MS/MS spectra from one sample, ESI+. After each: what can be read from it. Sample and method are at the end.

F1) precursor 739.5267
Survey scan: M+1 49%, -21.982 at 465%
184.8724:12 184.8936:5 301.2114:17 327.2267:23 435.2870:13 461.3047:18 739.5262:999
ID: Unknown. RT = 195 s Collision energy 25.

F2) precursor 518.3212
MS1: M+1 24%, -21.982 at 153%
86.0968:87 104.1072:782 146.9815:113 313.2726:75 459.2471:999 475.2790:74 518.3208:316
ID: [M+Na]+ of LPC 16:0, C24H50NO7P; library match, given at the level the spectrum supports. RT = 196 s Collision energy 25.
Peak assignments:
m/z 86.0968 C5H12N+
m/z 104.1072 C5H14NO+
m/z 146.9815 C2H5NaO4P+
m/z 459.2471 C21H41NaO7P+
m/z 518.3208 precursor

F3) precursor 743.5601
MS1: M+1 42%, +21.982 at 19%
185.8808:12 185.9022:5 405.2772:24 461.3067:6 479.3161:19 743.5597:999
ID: Not annotated. RT = 196 s Collision energy 25.

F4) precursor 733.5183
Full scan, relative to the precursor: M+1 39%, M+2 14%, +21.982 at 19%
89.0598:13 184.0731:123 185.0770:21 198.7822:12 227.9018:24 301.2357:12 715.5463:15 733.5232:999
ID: Unassigned. RT = 196 s Collision energy 25.

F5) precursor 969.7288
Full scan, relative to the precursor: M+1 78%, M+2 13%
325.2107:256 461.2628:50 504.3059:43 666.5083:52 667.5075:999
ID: No confident match or formula. RT = 196 s Collision energy 25.

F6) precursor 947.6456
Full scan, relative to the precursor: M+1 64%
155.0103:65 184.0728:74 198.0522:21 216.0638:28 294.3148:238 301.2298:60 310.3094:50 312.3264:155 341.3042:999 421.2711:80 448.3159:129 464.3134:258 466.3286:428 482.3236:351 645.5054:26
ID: Unassigned. RT = 197 s Collision energy 25.

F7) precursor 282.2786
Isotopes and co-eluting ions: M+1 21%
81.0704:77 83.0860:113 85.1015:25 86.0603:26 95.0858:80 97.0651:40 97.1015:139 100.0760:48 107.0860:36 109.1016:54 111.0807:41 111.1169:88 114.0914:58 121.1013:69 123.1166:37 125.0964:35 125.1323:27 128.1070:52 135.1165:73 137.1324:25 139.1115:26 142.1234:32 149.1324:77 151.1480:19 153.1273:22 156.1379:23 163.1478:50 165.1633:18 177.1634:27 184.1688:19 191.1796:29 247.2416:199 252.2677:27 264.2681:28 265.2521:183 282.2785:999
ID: Composition C18H36NO+; not identified further. RT = 198 s Collision energy 25.
Peak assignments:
m/z 81.0704 C6H9+
m/z 83.0860 C6H11+
m/z 85.1015 C6H13+
m/z 86.0603 C4H8NO+
m/z 95.0858 C7H11+
m/z 97.0651 C6H9O+
m/z 97.1015 C7H13+
m/z 100.0760 C5H10NO+
m/z 107.0860 C8H11+
m/z 109.1016 C8H13+
m/z 111.0807 C7H11O+
m/z 111.1169 C8H15+
m/z 114.0914 C6H12NO+
m/z 121.1013 C9H13+
m/z 123.1166 C9H15+
m/z 125.0964 C8H13O+
m/z 125.1323 C9H17+
m/z 128.1070 C7H14NO+
m/z 135.1165 C10H15+
m/z 137.1324 C10H17+
m/z 139.1115 C9H15O+
m/z 142.1234 C8H16NO+
m/z 149.1324 C11H17+
m/z 151.1480 C11H19+
m/z 153.1273 C10H17O+
m/z 156.1379 C9H18NO+
m/z 165.1633 C12H21+
m/z 247.2416 C18H31+
m/z 264.2681 C18H34N+
m/z 265.2521 C18H33O+
m/z 282.2785 precursor

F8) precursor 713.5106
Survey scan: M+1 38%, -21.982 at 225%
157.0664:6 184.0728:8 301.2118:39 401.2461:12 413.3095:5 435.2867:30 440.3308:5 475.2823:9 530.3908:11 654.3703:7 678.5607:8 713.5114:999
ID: Unknown. RT = 198 s Collision energy 25.

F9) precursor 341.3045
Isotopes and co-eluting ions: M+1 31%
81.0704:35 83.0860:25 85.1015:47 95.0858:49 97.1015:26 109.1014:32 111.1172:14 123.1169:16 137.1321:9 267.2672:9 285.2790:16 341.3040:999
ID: Composition C21H41O3+; not identified further. Class: Glycerolipids. RT = 199 s Collision energy 25.
Peak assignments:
m/z 81.0704 C6H9+
m/z 83.0860 C6H11+
m/z 85.1015 C6H13+
m/z 95.0858 C7H11+
m/z 97.1015 C7H13+
m/z 109.1014 C8H13+
m/z 111.1172 C8H15+
m/z 123.1169 C9H15+
m/z 137.1321 C10H17+
m/z 285.2790 C18H37O2+
m/z 341.3040 precursor

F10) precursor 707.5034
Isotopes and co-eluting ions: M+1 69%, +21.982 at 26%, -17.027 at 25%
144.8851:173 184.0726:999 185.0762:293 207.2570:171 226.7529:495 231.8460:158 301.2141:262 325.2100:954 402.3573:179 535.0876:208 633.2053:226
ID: Not annotated. RT = 199 s Collision energy 25.

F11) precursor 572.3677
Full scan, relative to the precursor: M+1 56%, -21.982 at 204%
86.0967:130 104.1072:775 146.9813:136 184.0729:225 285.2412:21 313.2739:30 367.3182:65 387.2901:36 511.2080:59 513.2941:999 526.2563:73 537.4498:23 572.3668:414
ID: C28H56NNaO7P+; most likely C28H56NO7P as [M+Na]+. No structure assigned. Class: Glycerophospholipids. RT = 199 s Collision energy 25.
Peak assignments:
m/z 86.0967 C5H12N+
m/z 104.1072 C5H14NO+
m/z 146.9813 C2H5NaO4P+
m/z 367.3182 C21H44NaO3+
m/z 513.2941 C25H47NaO7P+
m/z 572.3668 precursor

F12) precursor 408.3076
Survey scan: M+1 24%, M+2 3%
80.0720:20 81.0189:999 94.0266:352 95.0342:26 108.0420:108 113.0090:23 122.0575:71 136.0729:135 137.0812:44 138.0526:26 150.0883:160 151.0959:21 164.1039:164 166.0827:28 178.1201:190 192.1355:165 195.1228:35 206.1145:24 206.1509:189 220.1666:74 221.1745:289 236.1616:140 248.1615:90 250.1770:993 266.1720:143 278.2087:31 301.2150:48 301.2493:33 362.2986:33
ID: No confident match or formula. RT = 200 s Collision energy 25.

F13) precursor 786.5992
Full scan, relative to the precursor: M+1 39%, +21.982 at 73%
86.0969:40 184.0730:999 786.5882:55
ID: Composition C44H85NO8P+; not identified further. Class: Glycerophospholipids. RT = 200 s Collision energy 25.
Peak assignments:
m/z 86.0969 C5H12N+
m/z 184.0730 C5H15NO4P+

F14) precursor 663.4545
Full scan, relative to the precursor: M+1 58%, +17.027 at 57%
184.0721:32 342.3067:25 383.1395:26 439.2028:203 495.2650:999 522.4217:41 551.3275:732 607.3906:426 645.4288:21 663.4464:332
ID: Putatively Tris(2,4-di-tert-butylphenyl)phosphate (C42H63O4P, [M+H]+): CC(C)(C)c1ccc(OP(=O)(Oc2ccc(C(C)(C)C)cc2C(C)(C)C)Oc2ccc(C(C)(C)C)cc2C(C)(C)C)c(C(C)(C)C)c1. Compound class: Organic acids and derivatives > Organic phosphoric acids and derivatives. RT = 202 s Collision energy 25.
Peak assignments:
m/z 439.2028 C26H32O4P+
m/z 495.2650 C30H40O4P+
m/z 551.3275 C34H48O4P+
m/z 607.3906 C38H56O4P+

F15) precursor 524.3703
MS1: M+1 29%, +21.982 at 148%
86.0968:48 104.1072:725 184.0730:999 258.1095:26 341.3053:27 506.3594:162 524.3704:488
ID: Fragments are those of a lysophosphatidylcholine. Mass fits LPC 18:0, C26H54NO7P, as [M+H]+. RT = 202 s Collision energy 25.
Peak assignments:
m/z 86.0968 C5H12N+
m/z 104.1072 C5H14NO+
m/z 184.0730 C5H15NO4P+
m/z 506.3594 C26H53NO6P+
m/z 524.3704 precursor

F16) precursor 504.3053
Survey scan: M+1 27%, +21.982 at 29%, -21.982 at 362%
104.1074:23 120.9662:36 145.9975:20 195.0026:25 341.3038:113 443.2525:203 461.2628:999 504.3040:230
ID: [M+Na]+ of LPE 18:0, C23H48NO7P; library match, given at the level the spectrum supports. Belongs to lysophosphatidylethanolamine. RT = 202 s Collision energy 25.
Peak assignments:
m/z 104.1074 C5H14NO+
m/z 145.9975 C2H6NNaO3P+
m/z 195.0026 C3H9NaO6P+
m/z 443.2525 C21H41NaO6P+
m/z 461.2628 C21H43NaO7P+
m/z 504.3040 precursor

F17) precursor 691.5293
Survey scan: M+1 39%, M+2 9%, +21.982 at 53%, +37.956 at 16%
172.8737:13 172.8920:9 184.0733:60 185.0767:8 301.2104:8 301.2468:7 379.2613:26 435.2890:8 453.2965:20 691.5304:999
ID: Not annotated. RT = 203 s Collision energy 25.

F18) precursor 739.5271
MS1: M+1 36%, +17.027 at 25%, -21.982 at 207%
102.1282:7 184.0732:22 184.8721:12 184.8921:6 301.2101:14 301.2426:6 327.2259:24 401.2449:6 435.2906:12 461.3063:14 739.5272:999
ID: Unassigned. RT = 203 s Collision energy 25.

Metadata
Organism or sample type: Mus musculus
Instrument: Thermo Q Exactive Plus Orbitrap
Genotype: wild type
Method: positive mode, reversed phase C18
Material: liver
Time: 3 h NAC
Treatment: 24 h fasting then N-acetylcysteine
Run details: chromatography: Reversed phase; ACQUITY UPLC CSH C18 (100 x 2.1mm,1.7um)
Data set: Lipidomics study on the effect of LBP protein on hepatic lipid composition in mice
